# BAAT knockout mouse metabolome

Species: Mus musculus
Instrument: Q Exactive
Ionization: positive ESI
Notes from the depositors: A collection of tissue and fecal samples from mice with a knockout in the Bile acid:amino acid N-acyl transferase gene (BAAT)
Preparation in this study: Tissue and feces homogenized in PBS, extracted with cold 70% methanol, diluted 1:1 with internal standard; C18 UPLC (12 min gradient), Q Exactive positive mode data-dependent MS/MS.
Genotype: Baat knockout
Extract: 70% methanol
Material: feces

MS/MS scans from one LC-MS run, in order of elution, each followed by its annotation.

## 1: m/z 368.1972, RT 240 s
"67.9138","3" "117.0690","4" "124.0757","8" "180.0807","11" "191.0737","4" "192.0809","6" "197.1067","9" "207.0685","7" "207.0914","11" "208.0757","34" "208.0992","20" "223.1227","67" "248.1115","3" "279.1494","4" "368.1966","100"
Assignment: Composition C21H26N3O3+; not identified further.

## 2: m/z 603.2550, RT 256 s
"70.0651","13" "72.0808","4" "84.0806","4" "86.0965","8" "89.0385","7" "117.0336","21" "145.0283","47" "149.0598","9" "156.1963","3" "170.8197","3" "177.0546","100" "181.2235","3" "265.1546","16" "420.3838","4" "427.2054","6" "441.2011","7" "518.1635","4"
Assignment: Fragment formulas: 177.0546 C10H9O3+, 145.0283 C9H5O2+. C30H39N2O11+; most likely C30H38N2O11 as [M+H]+. No structure assigned.
Structure candidates for C30H38N2O11 [M+H]+, most likely first: 16% COc1cc(C=CC(=O)NCCCCNC(=O)C=Cc2ccc(OC3OC(CO)C(O)C(O)C3O)c(OC)c2)ccc1O (in silico); 84% something else

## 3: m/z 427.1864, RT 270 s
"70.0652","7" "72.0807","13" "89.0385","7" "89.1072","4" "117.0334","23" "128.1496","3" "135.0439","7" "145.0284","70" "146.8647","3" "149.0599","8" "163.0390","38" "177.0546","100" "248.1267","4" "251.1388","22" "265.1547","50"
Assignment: Assigned ions: 265.1547 C14H21N2O3+, 177.0546 C10H9O3+, 145.0284 C9H5O2+. C23H27N2O6+; most likely C23H26N2O6 as [M+H]+. No structure assigned. Likely class: Phenols.
Structure candidates for C23H26N2O6 [M+H]+, most likely first: 20% COc1cc(C=CC(=O)NCCCCNC(=O)C=Cc2ccc(O)c(O)c2)ccc1O (in silico); 80% something else

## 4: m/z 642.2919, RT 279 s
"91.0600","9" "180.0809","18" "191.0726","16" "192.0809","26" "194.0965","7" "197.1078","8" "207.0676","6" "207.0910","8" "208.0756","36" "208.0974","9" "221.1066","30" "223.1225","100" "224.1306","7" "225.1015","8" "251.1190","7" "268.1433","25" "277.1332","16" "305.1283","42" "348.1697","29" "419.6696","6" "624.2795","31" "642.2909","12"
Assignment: Fragment formulas: 305.1283 C19H17N2O2+, 223.1225 C15H15N2+. C35H40N5O7+; most likely C35H39N5O7 as [M+H]+. No structure assigned.

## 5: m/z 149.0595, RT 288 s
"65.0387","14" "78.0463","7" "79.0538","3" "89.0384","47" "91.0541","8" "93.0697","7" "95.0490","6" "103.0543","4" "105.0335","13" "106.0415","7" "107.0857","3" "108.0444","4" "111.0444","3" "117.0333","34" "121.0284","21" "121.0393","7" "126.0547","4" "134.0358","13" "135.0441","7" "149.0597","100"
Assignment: Fragments: 121.0284 C7H5O2+, 117.0333 C8H5O+, 105.0335 C7H5O+, 91.0541 C7H7+, 89.0384 C7H5+, 65.0387 C5H5+. Composition C9H9O2+; not identified further.

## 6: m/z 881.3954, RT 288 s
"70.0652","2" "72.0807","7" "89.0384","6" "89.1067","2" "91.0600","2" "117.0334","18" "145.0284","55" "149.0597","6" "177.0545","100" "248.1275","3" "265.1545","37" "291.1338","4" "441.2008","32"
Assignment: Peaks explained: 177.0545 C10H9O3+, 145.0284 C9H5O2+. Composition C48H57N4O12+; not identified further.
Structure candidates for C24H28N2O6 [2M+H]+, most likely first: 30% Diferuloyl putrescine, COc1cc(C=CC(=O)NCCCCNC(=O)C=Cc2ccc(O)c(OC)c2)ccc1O; 70% something else

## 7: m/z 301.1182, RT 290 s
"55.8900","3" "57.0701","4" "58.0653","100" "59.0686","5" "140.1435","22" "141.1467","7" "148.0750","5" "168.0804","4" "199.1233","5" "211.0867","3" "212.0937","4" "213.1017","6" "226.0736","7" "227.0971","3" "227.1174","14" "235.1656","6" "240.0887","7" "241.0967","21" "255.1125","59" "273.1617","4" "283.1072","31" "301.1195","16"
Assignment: Best ion formula, uncertain: C16H17N2O4+. May be an in-source fragment.

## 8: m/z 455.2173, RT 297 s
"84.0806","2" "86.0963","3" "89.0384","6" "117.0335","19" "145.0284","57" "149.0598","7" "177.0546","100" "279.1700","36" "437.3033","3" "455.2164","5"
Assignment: Fragments: 279.1700 C15H23N2O3+, 177.0546 C10H9O3+, 145.0284 C9H5O2+, 117.0335 C8H5O+. C25H31N2O6+; most likely C25H30N2O6 as [M+H]+. No structure assigned. Likely class: Cinnamic acids and derivatives.
Structure candidates for C25H30N2O6 [M+H]+, most likely first: 21% COc1cc(C=CC(=O)NCCCCCNC(=O)C=Cc2ccc(O)c(OC)c2)ccc1O (in silico); 79% something else

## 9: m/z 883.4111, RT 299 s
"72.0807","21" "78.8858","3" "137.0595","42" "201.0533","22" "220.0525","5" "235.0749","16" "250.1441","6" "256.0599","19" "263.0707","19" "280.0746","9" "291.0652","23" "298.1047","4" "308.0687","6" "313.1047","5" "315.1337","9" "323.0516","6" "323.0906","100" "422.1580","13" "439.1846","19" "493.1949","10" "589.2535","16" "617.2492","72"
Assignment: No confident match or formula.

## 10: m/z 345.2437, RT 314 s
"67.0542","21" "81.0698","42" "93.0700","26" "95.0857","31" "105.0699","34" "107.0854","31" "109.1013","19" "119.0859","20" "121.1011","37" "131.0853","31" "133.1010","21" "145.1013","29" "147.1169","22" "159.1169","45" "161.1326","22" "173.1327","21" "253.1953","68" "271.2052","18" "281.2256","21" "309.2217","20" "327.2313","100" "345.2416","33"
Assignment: Fragment formulas: 327.2313 C22H31O2+, 159.1169 C12H15+, 121.1011 C9H13+, 81.0698 C6H9+. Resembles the [M+H-H2O]+ spectrum of Deoxycholic acid (CC(CCC(=O)O)C1CCC2C3CCC4CC(O)CCC4(C)C3CC(O)C12C, m/z 375.2894); the precursor differs by -C2H6. That gives C22H33O3+. The scaffold is a hypothesis.

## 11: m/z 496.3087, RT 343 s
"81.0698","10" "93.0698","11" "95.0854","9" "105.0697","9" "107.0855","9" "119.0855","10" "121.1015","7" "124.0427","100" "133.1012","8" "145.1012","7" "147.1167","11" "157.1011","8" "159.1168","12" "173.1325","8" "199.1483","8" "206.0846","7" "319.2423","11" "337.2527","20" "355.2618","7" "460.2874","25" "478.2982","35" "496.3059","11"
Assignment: Assigned ions: 337.2527 C24H33O+, 124.0427 C3H10NO2S+. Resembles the [M+H-H2O]+ spectrum of taurohyocholic acid (CC(CCC(=O)NCCS(=O)(=O)O)C1CCC2C3C(O)C(O)C4CC(O)CCC4(C)C3CCC12C, m/z 498.2884); the precursor differs by +CH2 -O. Ion formula C27H46NO5S+. The link is tentative.

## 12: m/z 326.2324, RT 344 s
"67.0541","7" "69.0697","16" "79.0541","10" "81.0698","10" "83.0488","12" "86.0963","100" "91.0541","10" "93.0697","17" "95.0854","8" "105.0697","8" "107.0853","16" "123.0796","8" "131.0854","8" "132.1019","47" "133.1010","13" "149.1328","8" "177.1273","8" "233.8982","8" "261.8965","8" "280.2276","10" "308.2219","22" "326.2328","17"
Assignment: Main product ions: 308.2219 C18H30NO3+, 132.1019 C6H14NO2+, 86.0963 C5H12N+. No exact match. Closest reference: FA 10:1 amide of leucine ([M+H]+ 284.2220), shifted by +42.0106 (+C2H2O). Formula C18H31NO4, [M+H]+. Treat the relationship as a lead only.

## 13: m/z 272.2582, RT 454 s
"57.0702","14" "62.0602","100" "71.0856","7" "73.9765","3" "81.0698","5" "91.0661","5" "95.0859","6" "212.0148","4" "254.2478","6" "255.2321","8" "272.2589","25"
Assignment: Fragment formulas: 255.2321 C16H31O2+, 71.0856 C5H11+, 62.0602 C2H8NO+, 57.0702 C4H9+. [M+H]+ of NAE 14:0, C16H33NO2 (rule-based lipid annotation).
